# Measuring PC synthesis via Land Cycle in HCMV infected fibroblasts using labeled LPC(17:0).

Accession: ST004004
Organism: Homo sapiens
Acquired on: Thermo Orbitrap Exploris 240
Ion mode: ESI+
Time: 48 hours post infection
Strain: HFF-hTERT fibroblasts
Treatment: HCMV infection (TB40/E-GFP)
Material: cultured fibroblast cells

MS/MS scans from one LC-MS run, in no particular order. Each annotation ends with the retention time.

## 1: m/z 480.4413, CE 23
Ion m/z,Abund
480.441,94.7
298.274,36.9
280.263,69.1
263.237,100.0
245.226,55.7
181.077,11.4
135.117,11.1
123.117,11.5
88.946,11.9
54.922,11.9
The ion is C30H58NO3+. Estimated probability 0.94. Observed at 5.8 min.
Annotated peaks: 123.117 C9H15+; 135.117 C10H15+; 245.226 C18H29+; 263.237 C18H31O+; 280.263 C18H34NO+; 298.274 C18H36NO2+; 480.441 C30H58NO3+ precursor

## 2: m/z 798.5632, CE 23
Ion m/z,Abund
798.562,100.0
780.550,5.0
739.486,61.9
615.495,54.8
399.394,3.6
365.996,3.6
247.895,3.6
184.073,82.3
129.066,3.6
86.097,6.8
The ion is C42H82NNaO9P+. Class: Glycerophospholipids. This ion alone may not settle the call. Estimated probability 0.92. Observed at 6.1 min.
Annotated peaks: 86.097 C5H12N+; 615.495 C37H68NaO5+; 739.486 C39H73NaO9P+; 780.550 C42H80NNaO8P+; 798.562 C42H82NNaO9P+ precursor

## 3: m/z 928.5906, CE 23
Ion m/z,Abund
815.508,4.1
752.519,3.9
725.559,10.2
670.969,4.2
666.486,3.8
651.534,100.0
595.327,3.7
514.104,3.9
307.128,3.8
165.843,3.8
Fragments are those of a phosphatidylinositol. Mass fits PI 40:6, C49H83O13P, as [M+NH4]+. Observed at 6.7 min.
Annotated peaks: 651.534 C43H71O4+; 725.559 C45H75NO6+•; 815.508 C43H76O12P+

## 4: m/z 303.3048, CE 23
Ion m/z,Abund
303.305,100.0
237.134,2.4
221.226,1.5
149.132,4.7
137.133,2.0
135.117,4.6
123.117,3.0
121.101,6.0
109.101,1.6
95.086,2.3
The ion is C22H39+. Possibly formed in the source. Estimated probability 0.99. Observed at 6.1 min.
Annotated peaks: 95.086 C7H11+; 109.101 C8H13+; 121.101 C9H13+; 123.117 C9H15+; 135.117 C10H15+; 137.133 C10H17+; 149.132 C11H17+; 221.226 C16H29+; 303.305 C22H39+ precursor

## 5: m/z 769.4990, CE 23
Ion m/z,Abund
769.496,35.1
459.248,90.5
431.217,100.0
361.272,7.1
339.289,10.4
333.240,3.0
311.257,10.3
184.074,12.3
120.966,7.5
Likely formula C40H75O10P ([M+Na]+, ion C40H75NaO10P+). Class: Glycerophospholipids. Estimated probability 0.91. Observed at 6.2 min.
Annotated peaks: 184.074 C9H12O4+•; 311.257 C19H35O3+; 339.289 C21H39O3+; 361.272 C21H38NaO3+; 431.217 C19H37NaO7P+; 459.248 C21H41NaO7P+; 769.496 C40H75NaO10P+ precursor

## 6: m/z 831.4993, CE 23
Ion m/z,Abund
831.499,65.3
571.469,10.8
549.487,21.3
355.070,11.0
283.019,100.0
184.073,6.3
Likely formula C41H77O13P ([M+Na]+, ion C41H77NaO13P+). Class: Glycerophospholipids. Estimated probability 0.98. Observed at 6.3 min.
Annotated peaks: 283.019 C6H13NaO9P+; 549.487 C35H65O4+; 571.469 C35H64NaO4+; 831.499 C41H77NaO13P+ precursor

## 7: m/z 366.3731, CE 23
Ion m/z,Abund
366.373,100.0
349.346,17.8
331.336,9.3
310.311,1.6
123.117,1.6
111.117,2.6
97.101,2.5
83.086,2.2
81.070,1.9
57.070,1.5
The ion is C24H48NO+. Class: Fatty Acyls. Estimated probability 1.00. Observed at 6.5 min.
Annotated peaks: 57.070 C4H9+; 81.070 C6H9+; 83.086 C6H11+; 97.101 C7H13+; 111.117 C8H15+; 123.117 C9H15+; 310.311 C20H40NO+; 331.336 C24H43+; 349.346 C24H45O+; 366.373 C24H48NO+ precursor

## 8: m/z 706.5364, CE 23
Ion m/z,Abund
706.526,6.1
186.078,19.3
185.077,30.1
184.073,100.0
[M+H]+ of PC 30:0, C38H76NO8P. Estimated probability 0.97. Observed at 6.8 min.
Annotated peaks: 184.073 C5H15NO4P+

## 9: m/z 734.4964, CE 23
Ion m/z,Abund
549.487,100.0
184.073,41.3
PS 32:1, C38H72NO10P, [M+H]+; phosphatidylserine by its class-specific fragments. Observed at 6.5 min.
Annotated peaks: 549.487 C35H65O4+

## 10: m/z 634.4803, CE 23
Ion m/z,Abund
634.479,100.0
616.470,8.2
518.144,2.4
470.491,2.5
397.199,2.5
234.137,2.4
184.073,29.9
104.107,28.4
Likely formula C34H68NO7P ([M+H]+, ion C34H69NO7P+). Class: Glycerophospholipids. Estimated probability 0.99. Observed at 6.5 min.
Annotated peaks: 104.107 C5H14NO+; 184.073 C5H15NO4P+; 616.470 C34H67NO6P+; 634.479 C34H69NO7P+ precursor

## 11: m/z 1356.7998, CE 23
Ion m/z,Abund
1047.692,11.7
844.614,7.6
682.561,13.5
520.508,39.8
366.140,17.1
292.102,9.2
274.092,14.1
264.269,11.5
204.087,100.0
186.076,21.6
Likely formula C65H117N3O26 ([M+H]+, ion C65H118N3O26+). Class: Sphingolipids. Estimated probability 0.99. Observed at 5.9 min.
Possible structures for C65H117N3O26 [M+H]+ (probability): GM2 d18:1/16:0, CCCCCCCCCCCCCC=CC(O)C(COC1OC(CO)C(OC2OC(CO)C(OC3OC(CO)C(O)C(O)C3NC(C)=O)C(OC3(C(=O)O)CC(O)C(NC(C)=O)C(C(O)C(O)CO)O3)C2O)C(O)C1O)NC(=O)CCCCCCCCCCCCCCC, p=47%; GM2 d20:1/14:0, CCCCCCCCCCCCCCCC=CC(O)C(COC1OC(CO)C(OC2OC(CO)C(OC3OC(CO)C(O)C(O)C3NC(C)=O)C(OC3(C(=O)O)CC(O)C(NC(C)=O)C(C(O)C(O)CO)O3)C2O)C(O)C1O)NC(=O)CCCCCCCCCCCCC, p=4%; CCCCCCCCCCCCCC=CC(O)C(COC1OC(CO)C(OC2OC(CO)C(OC3OC(COC4(C(=O)O)CC(O)C(NC(C)=O)C(C(O)C(O)CO)O4)C(O)C(O)C3NC(C)=O)C(O)C2O)C(O)C1O)NC(=O)CCCCCCCCCCCCCCC, p=4%; something else, p=45%
Annotated peaks: 186.076 C8H12NO4+; 204.087 C8H14NO5+; 264.269 C18H34N+; 274.092 C11H16NO7+; 292.102 C11H18NO8+; 366.140 C14H24NO10+; 844.614 C46H86NO12+; 1047.692 C54H99N2O17+

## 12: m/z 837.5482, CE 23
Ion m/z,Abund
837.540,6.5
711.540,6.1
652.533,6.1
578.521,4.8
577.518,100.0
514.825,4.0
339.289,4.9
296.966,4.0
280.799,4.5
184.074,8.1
Likely formula C43H81O13P ([M+H]+, ion C43H82O13P+). Class: Glycerophospholipids. Estimated probability 0.96. Observed at 6.6 min.
Annotated peaks: 339.289 C21H39O3+; 577.518 C37H69O4+; 711.540 C41H75O9+; 837.540 C43H82O13P+ precursor

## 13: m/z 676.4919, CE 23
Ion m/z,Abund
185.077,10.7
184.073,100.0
[M+H]+ of PC 28:1, C36H70NO8P. Estimated probability 0.99. Observed at 6.3 min.
Annotated peaks: 184.073 C5H15NO4P+

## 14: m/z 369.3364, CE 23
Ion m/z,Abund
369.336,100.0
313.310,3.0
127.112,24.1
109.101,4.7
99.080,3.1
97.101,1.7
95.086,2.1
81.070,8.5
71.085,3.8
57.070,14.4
The ion is C23H45O3+. Estimated probability 0.99. Observed at 6.0 min.
Annotated peaks: 57.070 C4H9+; 71.085 C5H11+; 81.070 C6H9+; 95.086 C7H11+; 97.101 C7H13+; 99.080 C6H11O+; 109.101 C8H13+; 127.112 C8H15O+; 313.310 C20H41O2+; 369.336 C23H45O3+ precursor

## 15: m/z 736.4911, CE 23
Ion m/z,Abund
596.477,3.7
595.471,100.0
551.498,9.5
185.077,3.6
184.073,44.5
The ion is C41H71NO8P+. Class: Glycerophospholipids. Estimated probability 0.99. Observed at 6.7 min.
Annotated peaks: 184.073 C5H15NO4P+; 595.471 C39H63O4+

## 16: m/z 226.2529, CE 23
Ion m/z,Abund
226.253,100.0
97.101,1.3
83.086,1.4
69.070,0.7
The ion is C15H32N+. Estimated probability 1.00. Observed at 6.7 min.
Annotated peaks: 69.070 C5H9+; 83.086 C6H11+; 97.101 C7H13+; 226.253 C15H32N+ precursor

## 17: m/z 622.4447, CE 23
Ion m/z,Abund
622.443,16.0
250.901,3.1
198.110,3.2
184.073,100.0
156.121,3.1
Level 3: PC 24:0 | C32H64NO8P | [M+H]+. Observed at 5.8 min.
Annotated peaks: 184.073 C5H15NO4P+; 622.443 C32H65NO8P+ precursor

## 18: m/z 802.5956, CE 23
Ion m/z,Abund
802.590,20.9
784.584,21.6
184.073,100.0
[M+H]+ of PC 36:2;O, C44H84NO9P. Estimated probability 0.91. Observed at 6.2 min.
Annotated peaks: 184.073 C5H15NO4P+; 784.584 C44H83NO8P+; 802.590 C44H85NO9P+ precursor

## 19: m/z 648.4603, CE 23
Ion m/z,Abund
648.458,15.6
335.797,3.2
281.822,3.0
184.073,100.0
Level 3: PC 26:1 | C34H66NO8P | [M+H]+. Observed at 5.9 min.
Annotated peaks: 184.073 C5H15NO4P+; 648.458 C34H67NO8P+ precursor

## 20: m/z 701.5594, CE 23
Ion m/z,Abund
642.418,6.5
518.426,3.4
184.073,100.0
[M+H]+ of SM 34:2;O2, C39H77N2O6P. Estimated probability 0.97. Observed at 6.4 min.
Annotated peaks: 184.073 C5H15NO4P+

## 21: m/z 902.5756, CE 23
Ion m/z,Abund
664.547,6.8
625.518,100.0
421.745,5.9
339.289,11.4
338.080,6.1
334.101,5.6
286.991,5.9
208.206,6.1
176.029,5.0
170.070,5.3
Fragments are those of a phosphatidylinositol. Mass fits PI 38:5, C47H81O13P, as [M+NH4]+. Observed at 6.4 min.
Annotated peaks: 208.206 C14H26N+; 338.080 C15H17NO6P+; 339.289 C21H39O3+

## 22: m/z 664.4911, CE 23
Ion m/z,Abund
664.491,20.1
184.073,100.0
Likely formula C35H70NO8P ([M+H]+, ion C35H71NO8P+). Class: Glycerophospholipids. Estimated probability 0.98. Observed at 6.3 min.
Annotated peaks: 184.073 C5H15NO4P+; 664.491 C35H71NO8P+ precursor

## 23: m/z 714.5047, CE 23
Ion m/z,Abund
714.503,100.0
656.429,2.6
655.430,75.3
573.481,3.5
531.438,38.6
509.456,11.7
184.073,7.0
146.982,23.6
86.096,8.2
Likely formula C37H74NO8P ([M+Na]+, ion C37H74NNaO8P+). Class: Glycerophospholipids. Estimated probability 0.96. Observed at 6.7 min.
Annotated peaks: 86.096 C5H12N+; 146.982 C2H5NaO4P+; 509.456 C32H61O4+; 531.438 C32H60NaO4+; 655.430 C34H65NaO8P+; 714.503 C37H74NNaO8P+ precursor

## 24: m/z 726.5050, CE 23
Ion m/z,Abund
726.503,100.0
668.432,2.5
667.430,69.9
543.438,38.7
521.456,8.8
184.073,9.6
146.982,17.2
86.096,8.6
The ion is C38H74NNaO8P+. Class: Glycerophospholipids. Estimated probability 0.98. Observed at 6.5 min.
Annotated peaks: 86.096 C5H12N+; 146.982 C2H5NaO4P+; 521.456 C33H61O4+; 543.438 C33H60NaO4+; 667.430 C35H65NaO8P+; 726.503 C38H74NNaO8P+ precursor

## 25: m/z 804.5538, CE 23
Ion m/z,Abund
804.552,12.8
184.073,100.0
Likely formula C46H78NO8P ([M+H]+, ion C46H79NO8P+). Class: Glycerophospholipids. Estimated probability 0.90. Observed at 6.7 min.
Annotated peaks: 184.073 C5H15NO4P+; 804.552 C46H79NO8P+ precursor

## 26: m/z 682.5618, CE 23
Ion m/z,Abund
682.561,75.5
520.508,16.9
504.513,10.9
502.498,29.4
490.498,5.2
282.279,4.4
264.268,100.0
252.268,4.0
The ion is C40H76NO7+. Class: Sphingolipids. Estimated probability 1.00. Observed at 6.8 min.
Annotated peaks: 252.268 C17H34N+; 264.268 C18H34N+; 282.279 C18H36NO+; 490.498 C33H64NO+; 502.498 C34H64NO+; 504.513 C34H66NO+; 520.508 C34H66NO2+; 682.561 C40H76NO7+ precursor

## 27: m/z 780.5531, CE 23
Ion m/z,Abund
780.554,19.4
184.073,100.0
Likely formula C44H78NO8P ([M+H]+, ion C44H79NO8P+). Class: Glycerophospholipids. Estimated probability 0.96. Observed at 6.8 min.
Annotated peaks: 184.073 C5H15NO4P+; 780.554 C44H79NO8P+ precursor
